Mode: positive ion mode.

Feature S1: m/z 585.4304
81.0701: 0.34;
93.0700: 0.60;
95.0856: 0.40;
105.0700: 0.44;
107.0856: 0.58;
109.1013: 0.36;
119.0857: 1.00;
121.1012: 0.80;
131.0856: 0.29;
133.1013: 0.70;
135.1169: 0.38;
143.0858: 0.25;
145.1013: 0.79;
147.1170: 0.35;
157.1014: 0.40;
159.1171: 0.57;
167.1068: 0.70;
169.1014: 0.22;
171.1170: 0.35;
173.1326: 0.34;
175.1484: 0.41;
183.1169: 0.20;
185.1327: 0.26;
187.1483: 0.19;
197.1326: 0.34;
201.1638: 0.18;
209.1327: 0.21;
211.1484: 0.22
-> [M+H]+ of C40H56O3. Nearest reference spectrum Antheraxanthin, CC(C=CC=C(C)C=CC1=C(C)CC(O)CC1(C)C)=CC=CC=C(C)C=CC=C(C)C=CC12OC1(C)CC(O)CC2(C)C; the fit is partial, so an isomer is as likely. It comes off at 647 s.
Peaks:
93.0700 = C7H9+
95.0856 = C7H11+
105.0700 = C8H9+
107.0856 = C8H11+
109.1013 = C8H13+
119.0857 = C9H11+
121.1012 = C9H13+
131.0856 = C10H11+
133.1013 = C10H13+
135.1169 = C10H15+
143.0858 = C11H11+
145.1013 = C11H13+
147.1170 = C11H15+
157.1014 = C12H13+
159.1171 = C12H15+
169.1014 = C13H13+
171.1170 = C13H15+
173.1326 = C13H17+
175.1484 = C13H19+
183.1169 = C14H15+
185.1327 = C14H17+
187.1483 = C14H19+
197.1326 = C15H17+
201.1638 = C15H21+
209.1327 = C16H17+
211.1484 = C16H19+

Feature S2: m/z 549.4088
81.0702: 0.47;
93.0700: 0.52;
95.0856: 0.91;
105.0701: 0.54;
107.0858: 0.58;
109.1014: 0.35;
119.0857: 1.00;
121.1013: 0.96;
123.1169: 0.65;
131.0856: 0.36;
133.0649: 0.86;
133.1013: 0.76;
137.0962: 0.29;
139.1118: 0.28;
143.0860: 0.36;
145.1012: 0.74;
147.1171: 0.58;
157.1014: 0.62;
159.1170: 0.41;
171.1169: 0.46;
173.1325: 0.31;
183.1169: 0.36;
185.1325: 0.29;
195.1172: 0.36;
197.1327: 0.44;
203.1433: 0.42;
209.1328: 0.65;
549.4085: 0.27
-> Best ion formula, uncertain: C40H53O+. It comes off at 657 s.
Peaks:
81.0702 = C6H9+
93.0700 = C7H9+
95.0856 = C7H11+
105.0701 = C8H9+
107.0858 = C8H11+
109.1014 = C8H13+
119.0857 = C9H11+
121.1013 = C9H13+
123.1169 = C9H15+
131.0856 = C10H11+
133.0649 = C9H9O+
133.1013 = C10H13+
137.0962 = C9H13O+
139.1118 = C9H15O+
143.0860 = C11H11+
145.1012 = C11H13+
147.1171 = C11H15+
157.1014 = C12H13+
159.1170 = C12H15+
171.1169 = C13H15+
173.1325 = C13H17+
183.1169 = C14H15+
185.1325 = C14H17+
195.1172 = C15H15+
197.1327 = C15H17+
203.1433 = C14H19O+
209.1328 = C16H17+
549.4085 = C40H53O+ (precursor)

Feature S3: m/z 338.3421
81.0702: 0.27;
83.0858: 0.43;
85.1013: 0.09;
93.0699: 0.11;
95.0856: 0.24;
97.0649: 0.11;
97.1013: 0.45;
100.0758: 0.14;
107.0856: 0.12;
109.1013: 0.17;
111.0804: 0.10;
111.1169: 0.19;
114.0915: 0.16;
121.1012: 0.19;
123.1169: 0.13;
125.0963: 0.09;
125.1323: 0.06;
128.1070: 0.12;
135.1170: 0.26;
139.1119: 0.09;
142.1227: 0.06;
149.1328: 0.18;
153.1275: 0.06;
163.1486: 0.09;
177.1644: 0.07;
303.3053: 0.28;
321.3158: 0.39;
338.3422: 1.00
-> Ion C22H44NO+, likely [M+H]+ of C22H43NO; structure open. Likely class: Fatty Acyls. It comes off at 657 s.
Peaks:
81.0702 = C6H9+
83.0858 = C6H11+
85.1013 = C6H13+
93.0699 = C7H9+
95.0856 = C7H11+
97.0649 = C6H9O+
97.1013 = C7H13+
100.0758 = C5H10NO+
107.0856 = C8H11+
109.1013 = C8H13+
111.0804 = C7H11O+
111.1169 = C8H15+
114.0915 = C6H12NO+
121.1012 = C9H13+
123.1169 = C9H15+
125.0963 = C8H13O+
125.1323 = C9H17+
128.1070 = C7H14NO+
135.1170 = C10H15+
139.1119 = C9H15O+ loss of C13H29N
142.1227 = C8H16NO+ loss of C14H28
149.1328 = C11H17+ loss of C11H27NO
153.1275 = C10H17O+ loss of C12H27N
163.1486 = C12H19+ loss of C10H25NO
177.1644 = C13H21+ loss of C9H23NO
303.3053 = C22H39+ loss of H2O + NH3
321.3158 = C22H41O+ loss of NH3
338.3422 = C22H44NO+ (precursor)

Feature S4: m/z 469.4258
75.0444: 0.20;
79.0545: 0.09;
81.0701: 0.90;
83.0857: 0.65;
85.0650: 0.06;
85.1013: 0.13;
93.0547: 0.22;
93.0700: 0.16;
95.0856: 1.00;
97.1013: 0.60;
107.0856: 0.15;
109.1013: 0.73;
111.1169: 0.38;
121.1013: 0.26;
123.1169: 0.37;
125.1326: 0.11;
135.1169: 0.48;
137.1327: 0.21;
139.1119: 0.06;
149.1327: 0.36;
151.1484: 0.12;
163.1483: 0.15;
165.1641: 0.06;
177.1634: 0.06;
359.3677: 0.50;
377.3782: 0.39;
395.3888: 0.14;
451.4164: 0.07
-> [M+H]+ of MG 26:1, C29H56O4. It comes off at 658 s.
Peaks:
75.0444 = C3H7O2+
79.0545 = C6H7+
81.0701 = C6H9+
83.0857 = C6H11+
85.0650 = C5H9O+
85.1013 = C6H13+
93.0547 = C3H9O3+
93.0700 = C7H9+
95.0856 = C7H11+
97.1013 = C7H13+
107.0856 = C8H11+
109.1013 = C8H13+
111.1169 = C8H15+
121.1013 = C9H13+
123.1169 = C9H15+
125.1326 = C9H17+
135.1169 = C10H15+
137.1327 = C10H17+
139.1119 = C9H15O+
149.1327 = C11H17+
151.1484 = C11H19+
163.1483 = C12H19+
165.1641 = C12H21+
177.1634 = C13H21+
359.3677 = C26H47+ loss of C3H10O4
377.3782 = C26H49O+ loss of C3H8O3
395.3888 = C26H51O2+ loss of C3H6O2
451.4164 = C29H55O3+ loss of H2O

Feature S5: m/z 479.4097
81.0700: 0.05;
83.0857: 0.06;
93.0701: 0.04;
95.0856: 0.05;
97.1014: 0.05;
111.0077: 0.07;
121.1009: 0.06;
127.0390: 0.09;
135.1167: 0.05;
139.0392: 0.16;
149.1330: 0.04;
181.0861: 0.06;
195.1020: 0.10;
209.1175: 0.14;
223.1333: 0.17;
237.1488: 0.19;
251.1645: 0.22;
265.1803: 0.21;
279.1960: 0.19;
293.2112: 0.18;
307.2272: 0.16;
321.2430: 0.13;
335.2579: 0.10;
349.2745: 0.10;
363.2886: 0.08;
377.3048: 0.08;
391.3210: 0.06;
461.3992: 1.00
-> Composition C30H55O4+; not identified further. Likely class: Fatty Acyls. It comes off at 663 s.
Peaks:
81.0700 = C6H9+
83.0857 = C6H11+
93.0701 = C7H9+
95.0856 = C7H11+
97.1014 = C7H13+
111.0077 = C5H3O3+
121.1009 = C9H13+
127.0390 = C6H7O3+
135.1167 = C10H15+
139.0392 = C7H7O3+
149.1330 = C11H17+
181.0861 = C10H13O3+
195.1020 = C11H15O3+
209.1175 = C12H17O3+
223.1333 = C13H19O3+
237.1488 = C14H21O3+
251.1645 = C15H23O3+
265.1803 = C16H25O3+
279.1960 = C17H27O3+
293.2112 = C18H29O3+ loss of C12H26O
307.2272 = C19H31O3+ loss of C11H24O
321.2430 = C20H33O3+ loss of C10H22O
335.2579 = C21H35O3+ loss of C9H20O
349.2745 = C22H37O3+ loss of C8H18O
363.2886 = C23H39O3+ loss of C7H16O
377.3048 = C24H41O3+ loss of C6H14O
391.3210 = C25H43O3+ loss of C5H12O
461.3992 = C30H53O3+ loss of H2O

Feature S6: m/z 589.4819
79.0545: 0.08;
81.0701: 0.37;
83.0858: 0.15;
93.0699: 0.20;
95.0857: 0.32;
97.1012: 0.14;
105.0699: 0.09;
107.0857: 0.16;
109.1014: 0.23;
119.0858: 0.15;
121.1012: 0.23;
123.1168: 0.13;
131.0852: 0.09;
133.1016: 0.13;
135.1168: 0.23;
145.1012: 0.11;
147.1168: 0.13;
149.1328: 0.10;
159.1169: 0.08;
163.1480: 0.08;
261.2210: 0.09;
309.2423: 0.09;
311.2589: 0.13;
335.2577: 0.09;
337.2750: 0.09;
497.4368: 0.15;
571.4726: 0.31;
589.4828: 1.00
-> Composition C37H65O5+; not identified further. It comes off at 668 s.
Peaks:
79.0545 = C6H7+
81.0701 = C6H9+
83.0858 = C6H11+
93.0699 = C7H9+
95.0857 = C7H11+
97.1012 = C7H13+
105.0699 = C8H9+
107.0857 = C8H11+
109.1014 = C8H13+
119.0858 = C9H11+
121.1012 = C9H13+
123.1168 = C9H15+
131.0852 = C10H11+
133.1016 = C10H13+
135.1168 = C10H15+
145.1012 = C11H13+
147.1168 = C11H15+
149.1328 = C11H17+
159.1169 = C12H15+
163.1480 = C12H19+
261.2210 = C18H29O+
309.2423 = C19H33O3+
311.2589 = C19H35O3+
335.2577 = C21H35O3+
337.2750 = C21H37O3+
497.4368 = C34H57O2+ loss of C3H8O3
571.4726 = C37H63O4+ loss of H2O
589.4828 = C37H65O5+ (precursor)

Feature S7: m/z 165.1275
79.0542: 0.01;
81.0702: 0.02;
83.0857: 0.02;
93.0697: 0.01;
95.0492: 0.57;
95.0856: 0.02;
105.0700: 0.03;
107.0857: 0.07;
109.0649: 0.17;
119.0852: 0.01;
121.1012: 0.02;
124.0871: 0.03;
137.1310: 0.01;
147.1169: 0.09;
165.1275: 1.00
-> Level 3: related to the [M+H]+ ion of Cashmeran, CC1C(C)(C)C2=C(C(=O)CCC2)C1(C)C, with -C3H6 (-42.0470 Da). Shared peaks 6, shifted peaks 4. Ion C11H17O+, neutral C11H16O. The link is tentative. It comes off at 669 s.
Peaks:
79.0542 = C6H7+ loss of C5H10O
81.0702 = C6H9+ loss of C5H8O
93.0697 = C7H9+ loss of C4H8O
95.0492 = C6H7O+ loss of C5H10
95.0856 = C7H11+ loss of C4H6O
105.0700 = C8H9+ loss of C3H8O
107.0857 = C8H11+ loss of C3H6O
109.0649 = C7H9O+ loss of C4H8
119.0852 = C9H11+ loss of C2H6O
121.1012 = C9H13+ loss of C2H4O
147.1169 = C11H15+ loss of H2O
165.1275 = C11H17O+ (precursor)

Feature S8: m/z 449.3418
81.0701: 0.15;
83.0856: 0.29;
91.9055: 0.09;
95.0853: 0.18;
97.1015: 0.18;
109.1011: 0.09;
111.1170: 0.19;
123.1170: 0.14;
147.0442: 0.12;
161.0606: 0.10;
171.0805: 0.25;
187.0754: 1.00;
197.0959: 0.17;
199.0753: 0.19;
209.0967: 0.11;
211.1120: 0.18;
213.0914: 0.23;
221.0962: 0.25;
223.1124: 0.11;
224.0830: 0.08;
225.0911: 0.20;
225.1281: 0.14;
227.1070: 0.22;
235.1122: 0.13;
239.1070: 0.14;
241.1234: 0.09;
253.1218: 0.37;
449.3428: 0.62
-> Ion C31H45O2+, likely [M+H]+ of C31H44O2; structure open. Likely class: Prenol lipids. It comes off at 670 s.
Chance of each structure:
CC(=CCC1=C(C)C(=O)c2ccccc2C1=O)CCC=C(C)CCCC(C)CCCC(C)C as [M+H]+, p=0.30
CC1=C(C=CC(C)(O)CCCC(C)CCCC(C)CCCC(C)C)C(=O)c2ccccc2C1=O as [M+H-H2O]+, p=0.04
not listed, p=0.66
Peaks:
81.0701 = C6H9+
83.0856 = C6H11+
95.0853 = C7H11+
97.1015 = C7H13+
109.1011 = C8H13+
111.1170 = C8H15+
123.1170 = C9H15+
147.0442 = C9H7O2+
161.0606 = C10H9O2+
171.0805 = C12H11O+
187.0754 = C12H11O2+
197.0959 = C14H13O+
199.0753 = C13H11O2+
209.0967 = C15H13O+
211.1120 = C15H15O+
213.0914 = C14H13O2+
221.0962 = C16H13O+
223.1124 = C16H15O+
225.0911 = C15H13O2+
225.1281 = C16H17O+
227.1070 = C15H15O2+
235.1122 = C17H15O+
239.1070 = C16H15O2+
241.1234 = C16H17O2+
253.1218 = C17H17O2+ loss of C14H28
449.3428 = C31H45O2+ (precursor)

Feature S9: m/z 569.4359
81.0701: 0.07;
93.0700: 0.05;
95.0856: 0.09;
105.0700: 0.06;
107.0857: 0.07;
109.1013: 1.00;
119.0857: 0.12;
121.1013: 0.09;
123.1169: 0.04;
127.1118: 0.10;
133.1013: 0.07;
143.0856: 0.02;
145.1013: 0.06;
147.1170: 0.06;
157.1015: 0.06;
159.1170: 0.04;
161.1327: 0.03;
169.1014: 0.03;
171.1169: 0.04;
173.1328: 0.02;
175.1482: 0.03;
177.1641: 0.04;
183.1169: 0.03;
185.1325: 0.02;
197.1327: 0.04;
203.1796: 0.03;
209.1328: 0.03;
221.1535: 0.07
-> Composition C40H57O2+; not identified further. It comes off at 678 s.
Peaks:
81.0701 = C6H9+
93.0700 = C7H9+
95.0856 = C7H11+
105.0700 = C8H9+
107.0857 = C8H11+
109.1013 = C8H13+
119.0857 = C9H11+
121.1013 = C9H13+
127.1118 = C8H15O+
133.1013 = C10H13+
145.1013 = C11H13+
147.1170 = C11H15+
157.1015 = C12H13+
159.1170 = C12H15+
221.1535 = C14H21O2+

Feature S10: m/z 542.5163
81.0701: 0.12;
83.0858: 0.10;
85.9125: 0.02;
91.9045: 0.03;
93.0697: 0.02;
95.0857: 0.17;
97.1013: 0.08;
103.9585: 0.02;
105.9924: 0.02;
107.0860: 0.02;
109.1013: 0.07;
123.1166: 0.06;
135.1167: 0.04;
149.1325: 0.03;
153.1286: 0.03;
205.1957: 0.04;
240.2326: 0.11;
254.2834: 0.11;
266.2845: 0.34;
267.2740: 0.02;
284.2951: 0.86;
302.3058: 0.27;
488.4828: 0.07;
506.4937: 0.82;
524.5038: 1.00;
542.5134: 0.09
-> Ion C33H68NO4+, likely [M+H]+ of C33H67NO4; structure open. It comes off at 679 s.
Peaks:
81.0701 = C6H9+
83.0858 = C6H11+
95.0857 = C7H11+
97.1013 = C7H13+
109.1013 = C8H13+
123.1166 = C9H15+
135.1167 = C10H15+
205.1957 = C15H25+
240.2326 = C15H30NO+
266.2845 = C18H36N+
284.2951 = C18H38NO+
302.3058 = C18H40NO2+
488.4828 = C33H62NO+ loss of 3 H2O
506.4937 = C33H64NO2+ loss of 2 H2O
524.5038 = C33H66NO3+ loss of H2O
542.5134 = C33H68NO4+ (precursor)

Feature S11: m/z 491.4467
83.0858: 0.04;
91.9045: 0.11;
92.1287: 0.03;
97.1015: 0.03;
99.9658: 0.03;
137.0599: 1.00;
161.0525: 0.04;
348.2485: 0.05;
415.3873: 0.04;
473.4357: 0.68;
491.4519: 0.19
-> Best ion formula, uncertain: C32H59O3+. It comes off at 696 s.
Chance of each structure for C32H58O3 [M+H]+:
isotenuifolide, C=C1OC(=O)C(=CCCCCCCCCCCCCCCCCCCCCCCCCCC)C1O, p=0.16
not listed, p=0.84
Peaks:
137.0599 = C8H9O2+
473.4357 = C32H57O2+ loss of H2O
491.4519 = C32H59O3+ (precursor)

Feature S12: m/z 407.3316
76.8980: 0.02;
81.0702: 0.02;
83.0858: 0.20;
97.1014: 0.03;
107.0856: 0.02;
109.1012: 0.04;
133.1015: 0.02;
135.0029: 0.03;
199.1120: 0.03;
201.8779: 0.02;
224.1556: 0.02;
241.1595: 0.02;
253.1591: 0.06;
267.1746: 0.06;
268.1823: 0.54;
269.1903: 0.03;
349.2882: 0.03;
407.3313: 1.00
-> Best ion formula, uncertain: C29H43O+. It comes off at 698 s.
Peaks:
81.0702 = C6H9+
83.0858 = C6H11+
97.1014 = C7H13+
109.1012 = C8H13+
199.1120 = C14H15O+
253.1591 = C18H21O+ loss of C11H22
267.1746 = C19H23O+ loss of C10H20
268.1823 = C19H24O+•
269.1903 = C19H25O+ loss of C10H18
349.2882 = C26H37+ loss of C3H6O
407.3313 = C29H43O+ (precursor)

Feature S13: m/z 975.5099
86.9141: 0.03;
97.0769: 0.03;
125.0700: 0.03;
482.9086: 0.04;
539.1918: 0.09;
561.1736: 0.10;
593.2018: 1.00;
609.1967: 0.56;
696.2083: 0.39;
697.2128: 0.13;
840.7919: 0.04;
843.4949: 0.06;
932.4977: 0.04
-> Not annotated. It comes off at 699 s.

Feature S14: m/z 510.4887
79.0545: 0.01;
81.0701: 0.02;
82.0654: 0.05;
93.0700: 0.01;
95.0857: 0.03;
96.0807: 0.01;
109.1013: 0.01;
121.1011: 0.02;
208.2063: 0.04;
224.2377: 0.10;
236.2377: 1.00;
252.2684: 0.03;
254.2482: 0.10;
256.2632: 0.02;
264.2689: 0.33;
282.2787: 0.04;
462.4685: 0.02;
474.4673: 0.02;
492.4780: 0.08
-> Cer 32:1;O2, C32H63NO3, [M+H]+; ceramide by its class-specific fragments. It comes off at 704 s.
Peaks:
82.0654 = C5H8N+
224.2377 = C15H30N+
236.2377 = C16H30N+
254.2482 = C16H32NO+
264.2689 = C18H34N+
492.4780 = C32H62NO2+ loss of H2O

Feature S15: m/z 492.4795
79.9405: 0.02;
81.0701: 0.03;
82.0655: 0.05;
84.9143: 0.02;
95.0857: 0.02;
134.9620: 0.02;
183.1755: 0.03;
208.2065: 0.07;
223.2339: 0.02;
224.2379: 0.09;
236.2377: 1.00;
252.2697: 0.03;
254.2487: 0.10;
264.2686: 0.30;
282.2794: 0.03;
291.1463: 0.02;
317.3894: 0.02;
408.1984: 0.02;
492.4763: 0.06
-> Fragments are those of a ceramide. Mass fits Cer 32:1;O2, C32H63NO3, as [M+H-H2O]+. It comes off at 705 s.
Peaks:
82.0655 = C5H8N+
208.2065 = C14H26N+
224.2379 = C15H30N+
236.2377 = C16H30N+
254.2487 = C16H32NO+
264.2686 = C18H34N+
492.4763 = C32H62NO2+ (precursor)

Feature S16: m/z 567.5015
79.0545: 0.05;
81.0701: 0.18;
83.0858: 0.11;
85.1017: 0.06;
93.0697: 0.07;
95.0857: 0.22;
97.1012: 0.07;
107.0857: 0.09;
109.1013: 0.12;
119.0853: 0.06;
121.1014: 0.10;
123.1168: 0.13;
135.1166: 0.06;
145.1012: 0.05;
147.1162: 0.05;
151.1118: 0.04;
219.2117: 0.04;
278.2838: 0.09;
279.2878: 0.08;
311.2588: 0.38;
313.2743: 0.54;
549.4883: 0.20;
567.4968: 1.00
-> Ion C35H67O5+, likely [M+H]+ of C35H66O5; structure open. Likely class: Glycerolipids. It comes off at 711 s.
Peaks:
79.0545 = C6H7+
81.0701 = C6H9+
83.0858 = C6H11+
85.1017 = C6H13+
93.0697 = C7H9+
95.0857 = C7H11+
97.1012 = C7H13+
107.0857 = C8H11+
109.1013 = C8H13+
119.0853 = C9H11+
121.1014 = C9H13+
123.1168 = C9H15+
135.1166 = C10H15+
145.1012 = C11H13+
147.1162 = C11H15+
151.1118 = C10H15O+
219.2117 = C16H27+
311.2588 = C19H35O3+
313.2743 = C19H37O3+
549.4883 = C35H65O4+ loss of H2O
567.4968 = C35H67O5+ (precursor)

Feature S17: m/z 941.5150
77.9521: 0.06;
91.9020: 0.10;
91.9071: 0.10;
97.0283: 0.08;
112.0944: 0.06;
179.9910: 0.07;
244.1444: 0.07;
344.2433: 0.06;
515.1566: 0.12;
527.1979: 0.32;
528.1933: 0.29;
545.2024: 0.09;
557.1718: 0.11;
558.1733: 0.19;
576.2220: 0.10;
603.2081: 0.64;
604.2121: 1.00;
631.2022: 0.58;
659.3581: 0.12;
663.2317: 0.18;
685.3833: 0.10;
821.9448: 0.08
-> No confident match or formula. It comes off at 713 s.

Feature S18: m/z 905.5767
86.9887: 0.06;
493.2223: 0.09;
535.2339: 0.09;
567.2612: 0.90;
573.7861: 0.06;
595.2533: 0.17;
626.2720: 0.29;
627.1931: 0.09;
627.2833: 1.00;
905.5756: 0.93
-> No annotation. It comes off at 720 s.

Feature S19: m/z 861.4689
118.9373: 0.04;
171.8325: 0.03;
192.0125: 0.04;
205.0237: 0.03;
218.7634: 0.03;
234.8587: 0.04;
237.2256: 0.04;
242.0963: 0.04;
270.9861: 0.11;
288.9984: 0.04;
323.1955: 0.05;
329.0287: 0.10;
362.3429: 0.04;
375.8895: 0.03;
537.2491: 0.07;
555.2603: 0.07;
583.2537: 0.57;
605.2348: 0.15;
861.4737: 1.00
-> No annotation. It comes off at 740 s.

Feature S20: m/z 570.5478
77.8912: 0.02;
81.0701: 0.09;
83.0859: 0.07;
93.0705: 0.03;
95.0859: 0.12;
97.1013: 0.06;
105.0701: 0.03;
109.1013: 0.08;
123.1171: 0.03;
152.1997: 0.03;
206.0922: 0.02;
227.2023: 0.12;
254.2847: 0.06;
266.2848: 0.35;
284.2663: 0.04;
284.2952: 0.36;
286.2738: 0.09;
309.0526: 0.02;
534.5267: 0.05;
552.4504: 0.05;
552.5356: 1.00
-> [M+H]+ of Cer 35:0;O3, C35H71NO4. It comes off at 742 s.
Peaks:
81.0701 = C6H9+
83.0859 = C6H11+
95.0859 = C7H11+
97.1013 = C7H13+
109.1013 = C8H13+
254.2847 = C17H36N+
266.2848 = C18H36N+
284.2952 = C18H38NO+
286.2738 = C17H36NO2+
534.5267 = C35H68NO2+ loss of 2 H2O
552.5356 = C35H70NO3+ loss of H2O

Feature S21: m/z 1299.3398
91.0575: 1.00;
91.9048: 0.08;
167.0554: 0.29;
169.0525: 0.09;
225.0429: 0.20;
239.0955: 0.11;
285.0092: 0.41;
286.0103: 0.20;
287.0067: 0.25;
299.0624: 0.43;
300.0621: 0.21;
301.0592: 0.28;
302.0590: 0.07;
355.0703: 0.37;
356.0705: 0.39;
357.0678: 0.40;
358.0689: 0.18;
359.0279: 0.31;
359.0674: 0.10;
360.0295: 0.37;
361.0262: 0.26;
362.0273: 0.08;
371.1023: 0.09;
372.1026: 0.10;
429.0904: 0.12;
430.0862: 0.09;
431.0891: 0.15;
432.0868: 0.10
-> Not annotated. It comes off at 742 s.

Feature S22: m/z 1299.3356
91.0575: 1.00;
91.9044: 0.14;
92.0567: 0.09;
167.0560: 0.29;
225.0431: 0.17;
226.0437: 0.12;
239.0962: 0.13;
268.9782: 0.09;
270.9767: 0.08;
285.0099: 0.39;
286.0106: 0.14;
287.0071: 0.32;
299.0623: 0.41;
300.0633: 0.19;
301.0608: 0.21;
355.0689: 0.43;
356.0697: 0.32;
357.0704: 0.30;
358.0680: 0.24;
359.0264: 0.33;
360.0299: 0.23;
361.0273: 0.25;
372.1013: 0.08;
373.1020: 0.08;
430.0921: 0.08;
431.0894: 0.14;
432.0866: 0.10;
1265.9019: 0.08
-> No confident match or formula. It comes off at 764 s.

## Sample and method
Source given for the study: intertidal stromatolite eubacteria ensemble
Instrument: Q Exactive
Preparation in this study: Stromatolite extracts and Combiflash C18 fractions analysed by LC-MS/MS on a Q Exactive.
Flag: 1
Setting: intertidal pool
Material: stromatolite
Title: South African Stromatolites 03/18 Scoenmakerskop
